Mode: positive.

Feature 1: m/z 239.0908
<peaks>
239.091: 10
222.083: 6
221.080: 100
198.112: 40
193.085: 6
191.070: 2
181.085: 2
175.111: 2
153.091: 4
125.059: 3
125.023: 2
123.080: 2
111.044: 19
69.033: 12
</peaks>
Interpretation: C12H15O5+; most likely C12H14O5 as [M+H]+. No structure assigned. (p = 0.97). Eluted at 224 s.
Candidates for C12H14O5 [M+H]+, with the chance of each: Radicinol, CC=Cc1cc2c(c(=O)o1)C(O)C(O)C(C)O2 (0.20) | CC=Cc1cc2c(c(=O)o1)C(O)C(C(C)O)O2 (0.13) | not listed (0.67)
Peak assignments: 69.033 = C4H5O+ | 111.044 = C6H7O2+ | 153.091 = C9H13O2+ (C3H2O3 lost) | 193.085 = C11H13O3+ (CH2O2 lost) | 221.080 = C12H13O4+ (H2O lost) | 239.091 = C12H15O5+ (precursor)

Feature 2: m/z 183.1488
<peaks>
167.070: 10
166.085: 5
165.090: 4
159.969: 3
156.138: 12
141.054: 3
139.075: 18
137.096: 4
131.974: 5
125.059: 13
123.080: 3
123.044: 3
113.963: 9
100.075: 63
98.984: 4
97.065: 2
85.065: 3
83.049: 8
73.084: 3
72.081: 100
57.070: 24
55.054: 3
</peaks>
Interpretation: The ion is C10H19N2O+. (p = 1.00). Eluted at 225 s.
Peak assignments: 57.070 = C4H9+ | 72.081 = C4H10N+ | 83.049 = C5H7O+ | 100.075 = C5H10NO+ (C5H9N lost) | 156.138 = C9H18NO+ (HCN lost)

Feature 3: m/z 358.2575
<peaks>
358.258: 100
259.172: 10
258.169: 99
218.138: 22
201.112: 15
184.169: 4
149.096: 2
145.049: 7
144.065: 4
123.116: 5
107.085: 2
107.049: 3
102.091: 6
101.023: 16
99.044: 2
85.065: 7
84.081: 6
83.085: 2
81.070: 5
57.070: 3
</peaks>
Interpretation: C19H36NO5+; most likely C19H35NO5 as [M+H]+. No structure assigned. (p = 0.98). Eluted at 225 s.
Candidates for C19H35NO5 [M+H]+, with the chance of each: CCCCOC(=O)CCC(=O)OCCN1C(C)(C)CC(O)CC1(C)C (in silico) (0.20) | CC(C)COC(=O)CCC(=O)OCCN1C(C)(C)CC(O)CC1(C)C (in silico) (0.03) | not listed (0.77)
Peak assignments: 81.070 = C6H9+ | 84.081 = C5H10N+ | 85.065 = C5H9O+ | 101.023 = C4H5O3+ | 102.091 = C5H12NO+ | 123.116 = C9H15+ | 144.065 = C6H10NO3+ | 145.049 = C6H9O4+ | 201.112 = C10H17O4+ | 218.138 = C10H20NO4+ | 258.169 = C13H24NO4+ | 358.258 = C19H36NO5+ (precursor)

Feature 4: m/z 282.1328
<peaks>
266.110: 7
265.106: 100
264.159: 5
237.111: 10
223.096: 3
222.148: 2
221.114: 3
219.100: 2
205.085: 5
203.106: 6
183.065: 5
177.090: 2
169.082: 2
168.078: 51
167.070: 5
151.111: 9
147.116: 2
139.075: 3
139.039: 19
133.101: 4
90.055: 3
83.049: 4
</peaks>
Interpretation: C14H20NO5+; most likely C14H16O5 as [M+NH4]+. No structure assigned. (p = 0.97). Eluted at 225 s.
Candidates for C14H16O5 [M+NH4]+, with the chance of each: COc1cc(C(C)C2OC(=O)C=C2C)oc(=O)c1C (0.48) | Infectopyrone, COc1cc(C(C)=CC(C)=CC(=O)O)oc(=O)c1C (0.03) | not listed (0.49)
Peak assignments: 139.039 = C7H7O3+ | 151.111 = C10H15O+ | 167.070 = C9H11O3+ | 168.078 = C9H12O3+• | 183.065 = C9H11O4+ (C5H9NO lost) | 203.106 = C13H15O2+ (CH5NO3 lost) | 205.085 = C12H13O3+ (C2H7NO2 lost) | 237.111 = C13H17O4+ (CH3NO lost) | 265.106 = C14H17O5+ (NH3 lost)

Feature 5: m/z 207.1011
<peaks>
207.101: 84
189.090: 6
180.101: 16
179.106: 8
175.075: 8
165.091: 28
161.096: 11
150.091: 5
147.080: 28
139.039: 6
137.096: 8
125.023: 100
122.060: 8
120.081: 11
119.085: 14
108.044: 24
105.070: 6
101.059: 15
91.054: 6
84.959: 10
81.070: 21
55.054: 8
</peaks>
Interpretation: The ion is best explained as C12H15O3+. Eluted at 225 s.
Peak assignments: 55.054 = C4H7+ | 81.070 = C6H9+ | 91.054 = C7H7+ | 101.059 = C5H9O2+ | 105.070 = C8H9+ | 119.085 = C9H11+ (C3H4O3 lost) | 125.023 = C6H5O3+ (C6H10 lost) | 137.096 = C9H13O+ (C3H2O2 lost) | 139.039 = C7H7O3+ (C5H8 lost) | 147.080 = C10H11O+ (C2H4O2 lost) | 161.096 = C11H13O+ (CH2O2 lost) | 165.091 = C10H13O2+ (C2H2O lost) | 175.075 = C11H11O2+ (CH4O lost) | 179.106 = C11H15O2+ (CO lost) | 189.090 = C12H13O2+ (H2O lost) | 207.101 = C12H15O3+ (precursor)

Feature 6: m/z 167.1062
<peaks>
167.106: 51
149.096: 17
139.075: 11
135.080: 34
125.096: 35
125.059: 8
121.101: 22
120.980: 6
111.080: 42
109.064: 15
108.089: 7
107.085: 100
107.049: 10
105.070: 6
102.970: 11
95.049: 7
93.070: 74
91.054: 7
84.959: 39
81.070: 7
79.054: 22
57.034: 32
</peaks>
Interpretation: The ion is C10H15O2+. (p = 1.00). Eluted at 226 s.
Peak assignments: 57.034 = C3H5O+ | 79.054 = C6H7+ (C4H8O2 lost) | 81.070 = C6H9+ (C4H6O2 lost) | 91.054 = C7H7+ (C3H8O2 lost) | 93.070 = C7H9+ (C3H6O2 lost) | 95.049 = C6H7O+ (C4H8O lost) | 105.070 = C8H9+ (C2H6O2 lost) | 107.049 = C7H7O+ (C3H8O lost) | 107.085 = C8H11+ (C2H4O2 lost) | 109.064 = C7H9O+ (C3H6O lost) | 111.080 = C7H11O+ (C3H4O lost) | 125.059 = C7H9O2+ (C3H6 lost) | 125.096 = C8H13O+ (C2H2O lost) | 135.080 = C9H11O+ (CH4O lost) | 139.075 = C8H11O2+ (C2H4 lost) | 149.096 = C10H13O+ (H2O lost) | 167.106 = C10H15O2+ (precursor)

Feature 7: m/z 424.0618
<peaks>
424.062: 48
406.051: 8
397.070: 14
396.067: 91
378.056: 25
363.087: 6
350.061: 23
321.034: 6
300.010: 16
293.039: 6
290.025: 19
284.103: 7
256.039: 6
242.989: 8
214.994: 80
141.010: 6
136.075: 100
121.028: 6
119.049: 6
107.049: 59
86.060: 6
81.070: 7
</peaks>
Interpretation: C17H18N3O6S2+; most likely C17H17N3O6S2 as [M+H]+. No structure assigned. (p = 0.89). Eluted at 227 s.
Peak assignments: 81.070 = C6H9+ | 86.060 = C4H8NO+ | 107.049 = C7H7O+ | 119.049 = C8H7O+ | 121.028 = C7H5O2+ | 136.075 = C8H10NO+ | 256.039 = C9H10N3O4S+ | 284.103 = C15H14N3O3+ | 290.025 = C9H12N3O4S2+ | 300.010 = C10H10N3O4S2+ | 321.034 = C14H13N2O3S2+ | 350.061 = C15H16N3O3S2+ (C2H2O3 lost) | 378.056 = C16H16N3O4S2+ (CH2O2 lost) | 396.067 = C16H18N3O5S2+ (CO lost) | 406.051 = C17H16N3O5S2+ (H2O lost) | 424.062 = C17H18N3O6S2+ (precursor)

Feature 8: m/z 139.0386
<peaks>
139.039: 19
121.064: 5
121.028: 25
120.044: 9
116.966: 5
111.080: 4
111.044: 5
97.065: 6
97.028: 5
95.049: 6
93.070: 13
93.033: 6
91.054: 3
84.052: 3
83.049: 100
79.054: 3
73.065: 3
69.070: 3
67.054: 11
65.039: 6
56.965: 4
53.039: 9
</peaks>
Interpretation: The ion is C7H7O3+. Possibly formed in the source. (p = 0.99) May be an in-source fragment of scan 4. Eluted at 228 s.
Peak assignments: 53.039 = C4H5+ (C3H2O3 lost) | 65.039 = C5H5+ (C2H2O3 lost) | 67.054 = C5H7+ (C2O3 lost) | 83.049 = C5H7O+ (C2O2 lost) | 93.033 = C6H5O+ (CH2O2 lost) | 95.049 = C6H7O+ (CO2 lost) | 97.028 = C5H5O2+ (C2H2O lost) | 111.044 = C6H7O2+ (CO lost) | 121.028 = C7H5O2+ (H2O lost) | 139.039 = C7H7O3+ (precursor)

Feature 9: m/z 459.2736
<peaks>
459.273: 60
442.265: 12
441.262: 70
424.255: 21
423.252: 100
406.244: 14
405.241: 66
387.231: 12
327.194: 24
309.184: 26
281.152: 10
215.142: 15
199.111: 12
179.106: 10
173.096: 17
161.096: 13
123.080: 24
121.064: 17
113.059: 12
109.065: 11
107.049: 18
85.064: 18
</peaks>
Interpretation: The ion is C27H39O6+. Likely class: Steroids and steroid derivatives. (p = 0.99). Eluted at 230 s.
Peak assignments: 85.064 = C5H9O+ | 107.049 = C7H7O+ | 109.065 = C7H9O+ | 113.059 = C6H9O2+ | 121.064 = C8H9O+ | 123.080 = C8H11O+ | 161.096 = C11H13O+ | 173.096 = C12H13O+ | 179.106 = C11H15O2+ | 199.111 = C14H15O+ | 215.142 = C15H19O+ | 309.184 = C21H25O2+ | 327.194 = C21H27O3+ | 387.231 = C27H31O2+ (H8O4 lost) | 405.241 = C27H33O3+ (3 H2O lost) | 423.252 = C27H35O4+ (2 H2O lost) | 441.262 = C27H37O5+ (H2O lost) | 459.273 = C27H39O6+ (precursor)

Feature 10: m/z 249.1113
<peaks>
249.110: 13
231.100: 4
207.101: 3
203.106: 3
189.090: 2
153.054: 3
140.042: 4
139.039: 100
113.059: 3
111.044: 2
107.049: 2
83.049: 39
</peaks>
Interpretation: The ion is C14H17O4+. Possibly formed in the source. (p = 1.00). Eluted at 230 s.
Peak assignments: 83.049 = C5H7O+ | 139.039 = C7H7O3+ | 249.110 = C14H17O4+ (precursor)

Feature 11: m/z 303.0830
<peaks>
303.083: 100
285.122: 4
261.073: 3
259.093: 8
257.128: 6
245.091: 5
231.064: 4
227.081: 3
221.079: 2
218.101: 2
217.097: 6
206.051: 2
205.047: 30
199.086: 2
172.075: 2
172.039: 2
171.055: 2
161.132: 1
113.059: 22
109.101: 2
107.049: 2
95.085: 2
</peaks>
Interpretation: C14H16NaO6+; most likely C14H16O6 as [M+Na]+. No structure assigned. (p = 0.99). Eluted at 231 s.
Peak assignments: 95.085 = C7H11+ | 107.049 = C7H7O+ | 109.101 = C8H13+ | 113.059 = C6H9O2+ | 205.047 = C9H10NaO4+ (C5H6O2 lost) | 221.079 = C12H13O4+ (C2H3NaO2 lost) | 231.064 = C13H11O4+ (CH5NaO2 lost) | 259.093 = C13H16NaO4+ (CO2 lost) | 261.073 = C12H14NaO5+ (C2H2O lost) | 303.083 = C14H16NaO6+ (precursor)

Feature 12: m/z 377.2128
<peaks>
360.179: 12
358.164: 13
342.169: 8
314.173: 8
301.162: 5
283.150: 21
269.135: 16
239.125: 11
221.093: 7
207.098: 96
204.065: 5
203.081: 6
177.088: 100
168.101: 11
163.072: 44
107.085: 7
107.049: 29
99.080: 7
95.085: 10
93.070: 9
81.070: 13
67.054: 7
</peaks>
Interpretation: C14H28N6O6, [M+H]+: COCN(CO)c1nc(N(COC)COC)nc(N(COC)COC)n1 or an isomer (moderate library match). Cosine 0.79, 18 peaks. Eluted at 232 s.
Peak assignments: 81.070 = C6H9+ | 93.070 = C7H9+ | 95.085 = C7H11+ | 107.085 = C8H11+ | 163.072 = C6H7N6+ | 177.088 = C7H9N6+ | 207.098 = C8H11N6O+ | 239.125 = C11H17N3O3+• | 283.150 = C11H19N6O3+ (C3H10O3 lost) | 301.162 = C11H21N6O4+ (C3H8O2 lost)

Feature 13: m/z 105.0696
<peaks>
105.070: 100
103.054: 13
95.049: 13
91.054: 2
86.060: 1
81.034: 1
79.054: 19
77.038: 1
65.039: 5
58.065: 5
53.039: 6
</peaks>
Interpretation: The ion is C8H9+. (p = 1.00). Eluted at 233 s.
Peak assignments: 53.039 = C4H5+ (C4H4 lost) | 65.039 = C5H5+ (C3H4 lost) | 79.054 = C6H7+ (C2H2 lost) | 91.054 = C7H7+ (CH2 lost) | 105.070 = C8H9+ (precursor)

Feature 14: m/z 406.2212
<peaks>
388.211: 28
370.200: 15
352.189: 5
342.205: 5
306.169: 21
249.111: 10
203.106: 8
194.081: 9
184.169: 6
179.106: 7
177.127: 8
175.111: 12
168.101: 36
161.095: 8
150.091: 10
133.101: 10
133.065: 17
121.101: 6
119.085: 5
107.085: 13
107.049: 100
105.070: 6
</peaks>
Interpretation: C22H32NO6+; most likely C22H31NO6 as [M+H]+. No structure assigned. Likely class: Benzene and substituted derivatives. (p = 0.85). Eluted at 233 s.
Peak assignments: 105.070 = C8H9+ | 107.049 = C7H7O+ | 107.085 = C8H11+ | 119.085 = C9H11+ | 133.065 = C9H9O+ | 150.091 = C9H12NO+ | 161.095 = C11H13O+ | 168.101 = C9H14NO2+ | 175.111 = C12H15O+ | 177.127 = C12H17O+ | 179.106 = C11H15O2+ | 184.169 = C11H22NO+ | 194.081 = C10H12NO3+ | 203.106 = C13H15O2+ | 249.111 = C14H17O4+ | 306.169 = C17H24NO4+ | 342.205 = C21H28NO3+ (CH2O2 + H2O lost) | 352.189 = C22H26NO3+ (3 H2O lost) | 370.200 = C22H28NO4+ (2 H2O lost) | 388.211 = C22H30NO5+ (H2O lost)

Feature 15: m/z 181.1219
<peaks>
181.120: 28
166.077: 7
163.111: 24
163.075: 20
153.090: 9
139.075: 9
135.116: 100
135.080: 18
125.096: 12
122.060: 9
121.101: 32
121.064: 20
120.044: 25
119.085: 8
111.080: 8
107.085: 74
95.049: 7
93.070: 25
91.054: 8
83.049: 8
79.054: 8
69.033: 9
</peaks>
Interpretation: Level 3: C11H16O2 | [M+H]+ | Dihydroactinidiolide or isomer | CC1(C)CCCC2(C)OC(=O)C=C12. Compound class: Organoheterocyclic compounds > Benzofurans. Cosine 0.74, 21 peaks. Eluted at 234 s.
Peak assignments: 69.033 = C4H5O+ | 79.054 = C6H7+ | 91.054 = C7H7+ (C4H10O2 lost) | 93.070 = C7H9+ (C4H8O2 lost) | 107.085 = C8H11+ (C3H6O2 lost) | 119.085 = C9H11+ (C2H6O2 lost) | 121.064 = C8H9O+ (C3H8O lost) | 135.116 = C10H15+ (CH2O2 lost) | 139.075 = C8H11O2+ (C3H6 lost) | 163.111 = C11H15O+ (H2O lost) | 181.120 = C11H17O2+ (precursor)

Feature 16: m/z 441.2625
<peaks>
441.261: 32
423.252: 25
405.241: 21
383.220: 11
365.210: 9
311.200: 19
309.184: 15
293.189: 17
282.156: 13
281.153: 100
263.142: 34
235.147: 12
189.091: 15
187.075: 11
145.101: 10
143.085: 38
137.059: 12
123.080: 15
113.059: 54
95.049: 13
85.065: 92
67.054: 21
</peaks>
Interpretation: The ion is C27H37O5+. (p = 1.00). Eluted at 235 s.
Peak assignments: 67.054 = C5H7+ | 85.065 = C5H9O+ | 95.049 = C6H7O+ | 113.059 = C6H9O2+ | 123.080 = C8H11O+ | 137.059 = C8H9O2+ | 143.085 = C11H11+ | 145.101 = C11H13+ | 187.075 = C12H11O2+ | 189.091 = C12H13O2+ | 235.147 = C18H19+ | 263.142 = C19H19O+ | 281.153 = C19H21O2+ | 293.189 = C21H25O+ | 309.184 = C21H25O2+ | 311.200 = C21H27O2+ | 365.210 = C24H29O3+ (C3H8O2 lost) | 383.220 = C24H31O4+ (C3H6O lost) | 405.241 = C27H33O3+ (2 H2O lost) | 423.252 = C27H35O4+ (H2O lost) | 441.261 = C27H37O5+ (precursor)

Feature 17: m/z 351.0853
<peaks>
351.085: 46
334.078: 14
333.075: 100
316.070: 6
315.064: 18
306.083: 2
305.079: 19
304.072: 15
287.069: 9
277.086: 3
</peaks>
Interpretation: C20H15O6+; most likely C20H14O6 as [M+H]+. No structure assigned. (p = 0.88). Eluted at 236 s.
Candidates for C20H14O6 [M+H]+, with the chance of each: 4,7,8,9,10-pentahydroxy-8,9-dihydro-7H-perylen-3-one, O=C1C=Cc2c3ccc(O)c4c3c(c3ccc(O)c1c23)C(O)C(O)C4O (0.23) | Stemphyltoxin II, O=C1CCC2(O)c3c(ccc(O)c31)-c1ccc(O)c3c1C2C1OC1C3=O (0.20) | Alteichin, O=C1CC(O)C2c3c(ccc(O)c31)-c1ccc(O)c3c1C2(O)C=CC3=O (0.16) | not listed (0.41)
Peak assignments: 287.069 = C19H11O3+ (CH2O2 + H2O lost) | 304.072 = C19H12O4+• | 305.079 = C19H13O4+ (CH2O2 lost) | 315.064 = C20H11O4+ (2 H2O lost) | 333.075 = C20H13O5+ (H2O lost) | 351.085 = C20H15O6+ (precursor)

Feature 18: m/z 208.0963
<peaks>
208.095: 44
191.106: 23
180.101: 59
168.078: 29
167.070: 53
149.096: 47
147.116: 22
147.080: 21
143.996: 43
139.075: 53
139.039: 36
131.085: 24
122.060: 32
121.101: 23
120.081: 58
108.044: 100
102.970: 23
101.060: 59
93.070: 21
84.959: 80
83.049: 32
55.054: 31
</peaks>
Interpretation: The ion is C11H14NO3+. (p = 0.98). Eluted at 237 s.
Peak assignments: 55.054 = C4H7+ | 83.049 = C5H7O+ | 93.070 = C7H9+ | 101.060 = C5H9O2+ | 108.044 = C6H6NO+ | 120.081 = C8H10N+ (C3H4O3 lost) | 122.060 = C7H8NO+ (C4H6O2 lost) | 131.085 = C10H11+ (CH3NO3 lost) | 139.039 = C7H7O3+ (C4H7N lost) | 139.075 = C8H11O2+ (C3H3NO lost) | 147.080 = C10H11O+ (CH3NO2 lost) | 149.096 = C10H13O+ (CHNO2 lost) | 167.070 = C9H11O3+ (C2H3N lost) | 168.078 = C9H12O3+• | 180.101 = C10H14NO2+ (CO lost) | 208.095 = C11H14NO3+ (precursor)

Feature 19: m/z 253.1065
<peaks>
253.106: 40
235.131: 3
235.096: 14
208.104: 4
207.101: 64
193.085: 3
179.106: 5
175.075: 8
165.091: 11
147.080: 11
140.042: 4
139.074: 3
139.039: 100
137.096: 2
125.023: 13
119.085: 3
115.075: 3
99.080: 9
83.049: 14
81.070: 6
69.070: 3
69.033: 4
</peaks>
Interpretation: The ion is C13H17O5+. (p = 1.00). Eluted at 238 s.
Peak assignments: 69.033 = C4H5O+ | 81.070 = C6H9+ | 83.049 = C5H7O+ | 99.080 = C6H11O+ | 125.023 = C6H5O3+ | 139.039 = C7H7O3+ | 147.080 = C10H11O+ | 165.091 = C10H13O2+ (C3H4O3 lost) | 175.075 = C11H11O2+ (C2H6O3 lost) | 179.106 = C11H15O2+ (C2H2O3 lost) | 207.101 = C12H15O3+ (CH2O2 lost) | 235.096 = C13H15O4+ (H2O lost) | 253.106 = C13H17O5+ (precursor)

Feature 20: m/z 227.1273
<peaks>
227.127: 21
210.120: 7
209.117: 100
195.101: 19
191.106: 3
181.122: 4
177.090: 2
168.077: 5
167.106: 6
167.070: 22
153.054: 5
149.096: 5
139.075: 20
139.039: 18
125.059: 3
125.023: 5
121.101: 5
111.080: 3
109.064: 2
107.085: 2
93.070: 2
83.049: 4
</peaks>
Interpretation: C12H19O4+; most likely C12H18O4 as [M+H]+. No structure assigned. Likely class: Pyrans. (p = 0.99). Eluted at 240 s.
Candidates for C12H18O4 [M+H]+, with the chance of each: Scopupyrone, COc1cc(C(C)CC(C)O)oc(=O)c1C (0.31) | not listed (0.69)
Peak assignments: 125.023 = C6H5O3+ | 139.039 = C7H7O3+ (C5H12O lost) | 139.075 = C8H11O2+ (C4H8O2 lost) | 149.096 = C10H13O+ (C2H6O3 lost) | 153.054 = C8H9O3+ (C4H10O lost) | 167.070 = C9H11O3+ (C3H8O lost) | 167.106 = C10H15O2+ (C2H4O2 lost) | 181.122 = C11H17O2+ (CH2O2 lost) | 195.101 = C11H15O3+ (CH4O lost) | 209.117 = C12H17O3+ (H2O lost) | 227.127 = C12H19O4+ (precursor)

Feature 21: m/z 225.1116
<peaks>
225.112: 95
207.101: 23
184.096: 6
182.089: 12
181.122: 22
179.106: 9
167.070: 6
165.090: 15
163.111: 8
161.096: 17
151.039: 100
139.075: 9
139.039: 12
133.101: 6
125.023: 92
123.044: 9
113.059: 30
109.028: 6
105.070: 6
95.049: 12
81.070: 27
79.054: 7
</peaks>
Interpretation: The ion is C12H17O4+. (p = 1.00). Eluted at 242 s.
Peak assignments: 79.054 = C6H7+ | 81.070 = C6H9+ | 95.049 = C6H7O+ | 105.070 = C8H9+ | 109.028 = C6H5O2+ | 113.059 = C6H9O2+ | 123.044 = C7H7O2+ | 125.023 = C6H5O3+ | 139.039 = C7H7O3+ (C5H10O lost) | 139.075 = C8H11O2+ (C4H6O2 lost) | 151.039 = C8H7O3+ (C4H10O lost) | 161.096 = C11H13O+ (CH2O2 + H2O lost) | 163.111 = C11H15O+ (CH2O3 lost) | 165.090 = C10H13O2+ (C2H4O2 lost) | 167.070 = C9H11O3+ (C3H6O lost) | 179.106 = C11H15O2+ (CH2O2 lost) | 181.122 = C11H17O2+ (CO2 lost) | 207.101 = C12H15O3+ (H2O lost) | 225.112 = C12H17O4+ (precursor)

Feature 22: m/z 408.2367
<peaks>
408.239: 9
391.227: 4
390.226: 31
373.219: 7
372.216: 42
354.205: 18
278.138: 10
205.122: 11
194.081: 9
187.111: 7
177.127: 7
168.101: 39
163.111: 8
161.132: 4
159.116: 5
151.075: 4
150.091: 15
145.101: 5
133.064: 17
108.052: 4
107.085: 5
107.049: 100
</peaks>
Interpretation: C22H34NO6+; most likely C22H33NO6 as [M+H]+. No structure assigned. (p = 0.94). Eluted at 244 s.
Peak assignments: 107.049 = C7H7O+ | 107.085 = C8H11+ | 133.064 = C9H9O+ | 145.101 = C11H13+ | 150.091 = C9H12NO+ | 159.116 = C12H15+ | 163.111 = C11H15O+ | 168.101 = C9H14NO2+ | 177.127 = C12H17O+ | 187.111 = C13H15O+ | 194.081 = C10H12NO3+ | 205.122 = C13H17O2+ | 278.138 = C15H20NO4+ | 354.205 = C22H28NO3+ (3 H2O lost) | 372.216 = C22H30NO4+ (2 H2O lost) | 390.226 = C22H32NO5+ (H2O lost) | 408.239 = C22H34NO6+ (precursor)

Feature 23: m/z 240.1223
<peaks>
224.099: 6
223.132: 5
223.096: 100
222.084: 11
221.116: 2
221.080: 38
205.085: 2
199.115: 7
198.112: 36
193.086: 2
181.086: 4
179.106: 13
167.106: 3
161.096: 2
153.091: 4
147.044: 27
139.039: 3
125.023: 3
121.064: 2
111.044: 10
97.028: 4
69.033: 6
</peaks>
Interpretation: The ion is C12H18NO4+. (p = 1.00). Eluted at 245 s.
Peak assignments: 69.033 = C4H5O+ | 111.044 = C6H7O2+ | 147.044 = C9H7O2+ (C3H11NO2 lost) | 153.091 = C9H13O2+ (C3H5NO2 lost) | 179.106 = C11H15O2+ (CH3NO2 lost) | 198.112 = C10H16NO3+ (C2H2O lost) | 223.096 = C12H15O4+ (NH3 lost)

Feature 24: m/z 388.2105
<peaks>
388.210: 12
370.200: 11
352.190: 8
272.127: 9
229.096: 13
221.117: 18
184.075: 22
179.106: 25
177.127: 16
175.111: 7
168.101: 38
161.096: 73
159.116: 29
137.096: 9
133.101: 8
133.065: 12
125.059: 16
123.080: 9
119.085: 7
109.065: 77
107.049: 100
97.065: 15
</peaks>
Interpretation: The ion is C22H30NO5+. Likely class: Benzene and substituted derivatives. (p = 0.98). Eluted at 245 s.
Peak assignments: 97.065 = C6H9O+ | 107.049 = C7H7O+ | 109.065 = C7H9O+ | 119.085 = C9H11+ | 123.080 = C8H11O+ | 125.059 = C7H9O2+ | 133.065 = C9H9O+ | 137.096 = C9H13O+ | 159.116 = C12H15+ | 161.096 = C11H13O+ | 168.101 = C9H14NO2+ | 175.111 = C12H15O+ | 177.127 = C12H17O+ | 179.106 = C11H15O2+ | 184.075 = C12H10NO+ | 221.117 = C13H17O3+ | 272.127 = C16H18NO3+ | 352.190 = C22H26NO3+ (2 H2O lost) | 370.200 = C22H28NO4+ (H2O lost) | 388.210 = C22H30NO5+ (precursor)

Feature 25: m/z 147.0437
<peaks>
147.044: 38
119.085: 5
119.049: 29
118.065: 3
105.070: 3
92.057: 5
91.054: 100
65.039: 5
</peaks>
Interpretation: The ion is C9H7O2+. (p = 1.00). Eluted at 245 s.
Peak assignments: 65.039 = C5H5+ (C4H2O2 lost) | 91.054 = C7H7+ (C2O2 lost) | 119.049 = C8H7O+ (CO lost) | 147.044 = C9H7O2+ (precursor)

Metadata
Organism or sample type: Alternaria
Acquired on: Q Exactive
Study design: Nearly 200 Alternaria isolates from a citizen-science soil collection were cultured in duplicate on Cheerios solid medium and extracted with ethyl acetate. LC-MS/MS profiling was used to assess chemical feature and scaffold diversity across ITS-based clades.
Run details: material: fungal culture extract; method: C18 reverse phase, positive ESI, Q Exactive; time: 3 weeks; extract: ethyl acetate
Title: Chemical and Genetic Fungal Diversity
MassIVE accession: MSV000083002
